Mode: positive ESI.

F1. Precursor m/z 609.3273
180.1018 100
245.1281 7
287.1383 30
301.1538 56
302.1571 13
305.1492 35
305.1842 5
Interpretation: Ion formula C33H45N4O7+; adduct and structure open. Class: Tetrapyrroles and derivatives. Confidence 0.97. Eluted at 3.9 min.
Peaks: 180.1018 C10H14NO2+ | 245.1281 C14H17N2O2+ | 287.1383 C16H19N2O3+ | 301.1538 C17H21N2O3+ | 305.1492 C16H21N2O4+

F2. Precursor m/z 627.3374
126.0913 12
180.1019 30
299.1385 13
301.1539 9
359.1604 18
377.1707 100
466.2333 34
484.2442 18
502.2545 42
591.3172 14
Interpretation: C33H47N4O8+; most likely C33H46N4O8 as [M+H]+. No structure assigned. Class: Tetrapyrroles and derivatives. Confidence 0.92. Eluted at 4.0 min.
Peaks: 126.0913 C7H12NO+ | 180.1019 C10H14NO2+ | 299.1385 C17H19N2O3+ | 301.1539 C17H21N2O3+ | 359.1604 C19H23N2O5+ | 377.1707 C19H25N2O6+ | 466.2333 C26H32N3O5+ | 484.2442 C26H34N3O6+ | 502.2545 C26H36N3O7+ | 591.3172 C33H43N4O6+ loss of 2 H2O

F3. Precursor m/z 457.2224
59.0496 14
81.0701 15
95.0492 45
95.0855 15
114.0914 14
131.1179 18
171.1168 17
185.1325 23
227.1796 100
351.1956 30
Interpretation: Ion formula C26H33O7+; adduct and structure open. Confidence 0.98. Eluted at 3.5 min.
Peaks: 59.0496 C3H7O+ | 81.0701 C6H9+ | 95.0492 C6H7O+ | 95.0855 C7H11+ | 171.1168 C13H15+ | 185.1325 C14H17+ | 227.1796 C17H23+ | 351.1956 C23H27O3+

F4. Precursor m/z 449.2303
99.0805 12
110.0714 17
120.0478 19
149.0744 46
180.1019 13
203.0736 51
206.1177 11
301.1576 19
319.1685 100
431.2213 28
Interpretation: C20H37N2O7S+; most likely C20H36N2O7S as [M+H]+. No structure assigned. Confidence 0.97. Eluted at 3.4 min.
Chance of each structure for C20H36N2O7S [M+H]+: CC(C)(CO)C(O)C(=O)NCCC(=O)NCCSC(=O)CCCCCCCC(=O)O (in silico) 0.14 | not listed 0.86
Peaks: 99.0805 C6H11O+ | 120.0478 C4H10NOS+ | 149.0744 C5H13N2OS+ | 180.1019 C10H14NO2+ | 203.0736 C9H15O3S+ | 206.1177 C12H16NO2+ | 301.1576 C14H25N2O3S+ | 319.1685 C14H27N2O4S+ | 431.2213 C20H35N2O6S+ loss of H2O

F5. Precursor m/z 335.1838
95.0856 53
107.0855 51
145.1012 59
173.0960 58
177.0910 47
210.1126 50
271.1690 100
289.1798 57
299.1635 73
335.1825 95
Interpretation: Tentative composition C19H27O5+. Confidence 0.78. Eluted at 4.0 min.
Peaks: 95.0856 C7H11+ | 107.0855 C8H11+ | 145.1012 C11H13+ | 173.0960 C12H13O+ | 177.0910 C11H13O2+ | 271.1690 C18H23O2+ loss of CH2O2 + H2O | 289.1798 C18H25O3+ loss of CH2O2 | 299.1635 C19H23O3+ loss of 2 H2O | 335.1825 precursor

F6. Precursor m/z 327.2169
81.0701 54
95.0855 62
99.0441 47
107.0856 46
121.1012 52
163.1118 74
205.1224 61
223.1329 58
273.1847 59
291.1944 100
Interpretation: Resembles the [M+H-2H2O]+ spectrum of FA 18:2;O3 (m/z 293.2111); the precursor differs by +H2O2. That gives C18H31O5+. Treat the relationship as a lead only. Eluted at 3.6 min.
Peaks: 81.0701 C6H9+ | 95.0855 C7H11+ | 107.0856 C8H11+ | 163.1118 C11H15O+ | 273.1847 C18H25O2+ loss of 3 H2O | 291.1944 C18H27O3+ loss of 2 H2O

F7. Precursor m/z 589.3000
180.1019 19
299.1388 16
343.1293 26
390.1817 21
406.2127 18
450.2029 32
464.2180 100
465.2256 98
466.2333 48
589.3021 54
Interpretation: C33H41N4O6+; most likely C33H40N4O6 as [M+H]+. No structure assigned. Class: Tetrapyrroles and derivatives. Confidence 0.94. Eluted at 3.6 min.
Chance of each structure for C33H40N4O6 [M+H]+: CCC1=C(C)C(=CC2=NC(=Cc3[nH]c(CC4NC(=O)C(C)=C4CC)c(C)c3CCC(=O)O)C(CCC(=O)O)=C2C)NC1=O (in silico) 0.14 | not listed 0.86
Peaks: 180.1019 C10H14NO2+ | 299.1388 C17H19N2O3+ | 343.1293 C18H19N2O5+ | 390.1817 C23H24N3O3+ | 406.2127 C24H28N3O3+ | 464.2180 C26H30N3O5+ | 465.2256 C28H33O6+ | 466.2333 C26H32N3O5+ | 589.3021 precursor

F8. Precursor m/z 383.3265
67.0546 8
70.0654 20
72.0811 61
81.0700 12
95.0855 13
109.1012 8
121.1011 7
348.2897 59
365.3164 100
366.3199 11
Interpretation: C22H43N2O3+; most likely C22H42N2O3 as [M+H]+. No structure assigned. Confidence 0.97. Eluted at 4.0 min.
Peaks: 67.0546 C5H7+ | 70.0654 C4H8N+ | 72.0811 C4H10N+ | 81.0700 C6H9+ | 95.0855 C7H11+ | 109.1012 C8H13+ | 348.2897 C22H38NO2+ loss of H2O + NH3 | 365.3164 C22H41N2O2+ loss of H2O

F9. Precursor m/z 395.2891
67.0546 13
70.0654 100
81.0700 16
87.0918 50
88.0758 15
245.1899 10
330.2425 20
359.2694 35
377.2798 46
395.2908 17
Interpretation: C22H39N2O4+; most likely C22H38N2O4 as [M+H]+. No structure assigned. Confidence 0.83. Eluted at 3.9 min.
Peaks: 67.0546 C5H7+ | 70.0654 C4H8N+ | 81.0700 C6H9+ | 87.0918 C4H11N2+ | 88.0758 C4H10NO+ | 245.1899 C17H25O+ | 330.2425 C21H32NO2+ loss of CH7NO2 | 359.2694 C22H35N2O2+ loss of 2 H2O | 377.2798 C22H37N2O3+ loss of H2O | 395.2908 precursor

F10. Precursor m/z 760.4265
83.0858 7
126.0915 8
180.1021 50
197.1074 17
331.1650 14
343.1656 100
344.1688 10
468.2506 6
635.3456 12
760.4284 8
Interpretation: Unassigned. Eluted at 3.7 min.

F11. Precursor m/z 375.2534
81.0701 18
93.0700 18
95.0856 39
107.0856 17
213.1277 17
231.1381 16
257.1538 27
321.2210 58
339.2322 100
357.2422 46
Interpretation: Ion formula C23H35O4+; adduct and structure open. Class: Steroids and steroid derivatives. Confidence 1.00. Eluted at 3.6 min.
Peaks: 81.0701 C6H9+ | 93.0700 C7H9+ | 95.0856 C7H11+ | 107.0856 C8H11+ | 213.1277 C15H17O+ | 231.1381 C15H19O2+ | 257.1538 C17H21O2+ | 321.2210 C23H29O+ loss of 3 H2O | 339.2322 C23H31O2+ loss of 2 H2O | 357.2422 C23H33O3+ loss of H2O

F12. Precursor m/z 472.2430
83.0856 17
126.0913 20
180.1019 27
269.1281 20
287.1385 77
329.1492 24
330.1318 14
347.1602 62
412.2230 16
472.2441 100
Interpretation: C25H34N3O6+; most likely C25H33N3O6 as [M+H]+. No structure assigned. Class: Tetrapyrroles and derivatives. Confidence 0.92. Eluted at 3.5 min.
Peaks: 83.0856 C6H11+ | 126.0913 C7H12NO+ | 180.1019 C10H14NO2+ | 269.1281 C16H17N2O2+ | 287.1385 C16H19N2O3+ | 329.1492 C18H21N2O4+ | 330.1318 C18H20NO5+ | 347.1602 C18H23N2O5+ | 412.2230 C23H30N3O4+ loss of C2H4O2 | 472.2441 precursor

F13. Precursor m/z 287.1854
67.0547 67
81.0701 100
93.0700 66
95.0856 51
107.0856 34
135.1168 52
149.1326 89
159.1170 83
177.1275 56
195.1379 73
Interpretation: Ion formula C15H27O5+; adduct and structure open. Confidence 0.97. Eluted at 3.7 min.
Peaks: 67.0547 C5H7+ | 81.0701 C6H9+ | 93.0700 C7H9+ | 95.0856 C7H11+ | 107.0856 C8H11+ | 149.1326 C11H17+ | 159.1170 C12H15+ | 177.1275 C12H17O+ | 195.1379 C12H19O2+ loss of C3H8O3

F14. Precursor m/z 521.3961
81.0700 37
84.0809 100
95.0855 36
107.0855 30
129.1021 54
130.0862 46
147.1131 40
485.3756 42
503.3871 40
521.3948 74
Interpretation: C30H53N2O5+; most likely C30H52N2O5 as [M+H]+. No structure assigned. Confidence 0.96. Eluted at 3.9 min.
Peaks: 81.0700 C6H9+ | 84.0809 C5H10N+ | 95.0855 C7H11+ | 107.0855 C8H11+ | 129.1021 C6H13N2O+ | 130.0862 C6H12NO2+ | 147.1131 C6H15N2O2+ | 485.3756 C30H49N2O3+ loss of 2 H2O | 503.3871 C30H51N2O4+ loss of H2O | 521.3948 precursor

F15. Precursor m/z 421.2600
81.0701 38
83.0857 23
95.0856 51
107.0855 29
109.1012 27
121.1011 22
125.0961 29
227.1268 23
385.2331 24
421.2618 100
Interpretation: Ion formula C24H37O6+; adduct and structure open. Confidence 0.96. Eluted at 4.0 min.
Peaks: 81.0701 C6H9+ | 83.0857 C6H11+ | 95.0856 C7H11+ | 107.0855 C8H11+ | 109.1012 C8H13+ | 125.0961 C8H13O+ | 227.1268 C12H19O4+ | 421.2618 precursor

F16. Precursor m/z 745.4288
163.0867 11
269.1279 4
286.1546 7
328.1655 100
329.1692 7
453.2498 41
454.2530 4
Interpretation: Not annotated. Eluted at 3.8 min.

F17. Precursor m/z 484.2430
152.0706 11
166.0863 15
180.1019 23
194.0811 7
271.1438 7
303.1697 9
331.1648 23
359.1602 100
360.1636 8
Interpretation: C26H34N3O6+; most likely C26H33N3O6 as [M+H]+. No structure assigned. Class: Tetrapyrroles and derivatives. Confidence 0.93. Eluted at 3.6 min.
Peaks: 152.0706 C8H10NO2+ | 166.0863 C9H12NO2+ | 180.1019 C10H14NO2+ | 194.0811 C10H12NO3+ | 271.1438 C16H19N2O2+ | 303.1697 C17H23N2O3+ | 331.1648 C18H23N2O4+ | 359.1602 C19H23N2O5+

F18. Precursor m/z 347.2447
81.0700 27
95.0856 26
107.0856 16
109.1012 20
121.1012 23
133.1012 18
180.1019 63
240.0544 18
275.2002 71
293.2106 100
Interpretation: C18H35O6+; most likely C18H34O6 as [M+H]+. No structure assigned. Confidence 0.97. Eluted at 3.7 min.
Chance of each structure for C18H34O6 [M+H]+: Phloionic acid, O=C(O)CCCCCCCC(O)C(O)CCCCCCCC(=O)O 0.37 | 13-(2,3-dihydroxycyclopentyl)-6,7-dihydroxytridecanoic acid, O=C(O)CCCCC(O)C(O)CCCCCCC1CCC(O)C1O 0.05 | not listed 0.58
Peaks: 81.0700 C6H9+ | 95.0856 C7H11+ | 107.0856 C8H11+ | 109.1012 C8H13+ | 275.2002 C18H27O2+ loss of H8O4 | 293.2106 C18H29O3+ loss of 3 H2O

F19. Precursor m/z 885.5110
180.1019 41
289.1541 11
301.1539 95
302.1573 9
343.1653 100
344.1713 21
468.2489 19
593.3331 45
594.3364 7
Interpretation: Unknown. Eluted at 4.0 min.

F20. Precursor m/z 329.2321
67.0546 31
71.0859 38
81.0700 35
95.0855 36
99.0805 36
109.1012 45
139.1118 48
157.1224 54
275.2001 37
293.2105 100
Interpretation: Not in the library, but it fragments like FA 18:3;O offset by +34.0055 = +H2O2. Likely C18H32O5, observed as [M+H]+. The formula is firmer than the structure. Eluted at 4.0 min.
Peaks: 67.0546 C5H7+ | 71.0859 C5H11+ | 81.0700 C6H9+ | 95.0855 C7H11+ | 99.0805 C6H11O+ | 109.1012 C8H13+ | 157.1224 C9H17O2+

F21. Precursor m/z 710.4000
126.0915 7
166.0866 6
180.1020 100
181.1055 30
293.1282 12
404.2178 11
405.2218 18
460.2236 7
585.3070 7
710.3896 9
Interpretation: No annotation. Eluted at 3.7 min.

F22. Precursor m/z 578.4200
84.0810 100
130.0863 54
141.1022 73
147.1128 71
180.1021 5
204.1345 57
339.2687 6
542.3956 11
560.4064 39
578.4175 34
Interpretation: C32H56N3O6+; most likely C32H55N3O6 as [M+H]+. No structure assigned. Class: Steroids and steroid derivatives. Confidence 0.98. Eluted at 3.8 min.
Chance of each structure for C32H55N3O6 [M+H]+: CC(CCC(=O)NCC(=O)O)C1CCC2C3C(O)CC4CC(NC(CCCCN)C(=O)O)CCC4(C)C3CCC12C 0.10 | CC(CCC(=O)NCC(=O)O)C1CCC2C3C(O)CC4CC(NCCCCC(N)C(=O)O)CCC4(C)C3CCC12C 0.06 | CC(CCC(=O)NCC(=O)NC(CCCCN)C(=O)O)C1CCC2C3CC(O)C4CC(O)CCC4(C)C3CCC12C (in silico) 0.03 | not listed 0.81
Peaks: 84.0810 C5H10N+ | 130.0863 C6H12NO2+ | 141.1022 C7H13N2O+ | 147.1128 C6H15N2O2+ | 180.1021 C10H14NO2+ | 204.1345 C8H18N3O3+ | 339.2687 C24H35O+ | 542.3956 C32H52N3O4+ loss of 2 H2O | 560.4064 C32H54N3O5+ loss of H2O | 578.4175 precursor

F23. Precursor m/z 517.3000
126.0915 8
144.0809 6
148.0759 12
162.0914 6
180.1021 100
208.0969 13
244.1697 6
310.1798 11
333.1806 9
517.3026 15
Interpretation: No confident match or formula. Eluted at 3.7 min.

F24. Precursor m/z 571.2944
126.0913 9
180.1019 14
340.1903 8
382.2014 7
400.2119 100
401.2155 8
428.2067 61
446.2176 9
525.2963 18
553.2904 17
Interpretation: No confident match or formula. Eluted at 3.9 min.

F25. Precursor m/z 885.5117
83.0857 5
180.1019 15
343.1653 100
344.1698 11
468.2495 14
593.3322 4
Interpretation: Not annotated. Eluted at 3.8 min.

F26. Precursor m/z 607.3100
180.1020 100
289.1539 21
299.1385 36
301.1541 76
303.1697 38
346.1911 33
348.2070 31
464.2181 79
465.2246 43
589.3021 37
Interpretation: C33H43N4O7+; most likely C33H42N4O7 as [M+H]+. No structure assigned. Class: Tetrapyrroles and derivatives. Confidence 0.92. Eluted at 3.7 min.
Peaks: 180.1020 C10H14NO2+ | 289.1539 C16H21N2O3+ | 299.1385 C17H19N2O3+ | 301.1541 C17H21N2O3+ | 303.1697 C17H23N2O3+ | 346.1911 C22H24N3O+ | 348.2070 C22H26N3O+ | 464.2181 C26H30N3O5+ | 465.2246 C28H33O6+ | 589.3021 C33H41N4O6+ loss of H2O

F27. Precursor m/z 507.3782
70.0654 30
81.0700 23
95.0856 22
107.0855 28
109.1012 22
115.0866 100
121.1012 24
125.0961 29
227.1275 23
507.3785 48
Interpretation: C29H51N2O5+; most likely C29H50N2O5 as [M+H]+. No structure assigned. Confidence 0.93. Eluted at 3.8 min.
Peaks: 70.0654 C4H8N+ | 81.0700 C6H9+ | 95.0856 C7H11+ | 107.0855 C8H11+ | 109.1012 C8H13+ | 115.0866 C5H11N2O+ | 125.0961 C8H13O+ | 227.1275 C12H19O4+ | 507.3785 precursor

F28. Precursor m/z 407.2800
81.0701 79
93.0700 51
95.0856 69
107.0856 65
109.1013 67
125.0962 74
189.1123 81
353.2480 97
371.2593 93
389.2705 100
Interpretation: Ion formula C24H39O5+; adduct and structure open. Confidence 1.00. Eluted at 4.1 min.
Peaks: 81.0701 C6H9+ | 93.0700 C7H9+ | 95.0856 C7H11+ | 107.0856 C8H11+ | 109.1013 C8H13+ | 125.0962 C8H13O+ | 189.1123 C9H17O4+ | 353.2480 C24H33O2+ loss of 3 H2O | 371.2593 C24H35O3+ loss of 2 H2O | 389.2705 C24H37O4+ loss of H2O

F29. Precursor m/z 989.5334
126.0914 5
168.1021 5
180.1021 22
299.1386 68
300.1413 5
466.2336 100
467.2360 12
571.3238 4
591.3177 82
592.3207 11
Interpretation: Unknown. Eluted at 3.7 min.

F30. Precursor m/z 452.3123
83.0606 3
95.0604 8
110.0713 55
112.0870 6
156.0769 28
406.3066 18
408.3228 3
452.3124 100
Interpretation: C24H42N3O5+; most likely C24H41N3O5 as [M+H]+. No structure assigned. Class: Carboxylic acids and derivatives. Confidence 0.92. Eluted at 3.5 min.
Chance of each structure for C24H41N3O5 [M+H]+: O=C(O)CCCCCCCCCCCCCCCCC(=O)NC(Cc1cnc[nH]1)C(=O)O (in silico) 0.09 | O=C(CCCCCCCC1OC1CCCCCCCCO)NC(Cc1cnc[nH]1)C(=O)O (in silico) 0.05 | not listed 0.86
Peaks: 83.0606 C4H7N2+ | 95.0604 C5H7N2+ | 110.0713 C5H8N3+ | 112.0870 C5H10N3+ | 156.0769 C6H10N3O2+ | 406.3066 C23H40N3O3+ loss of CH2O2 | 408.3228 C23H42N3O3+ loss of CO2 | 452.3124 precursor

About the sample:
Organism or sample type: Homo sapiens
Acquired on: Q Exactive
Extract: ethanol-water (9:1)
Clinical group: healthy
Method: C18 positive ESI, Q Exactive
Material: feces
Project: Amerindians UrbanizationGradient
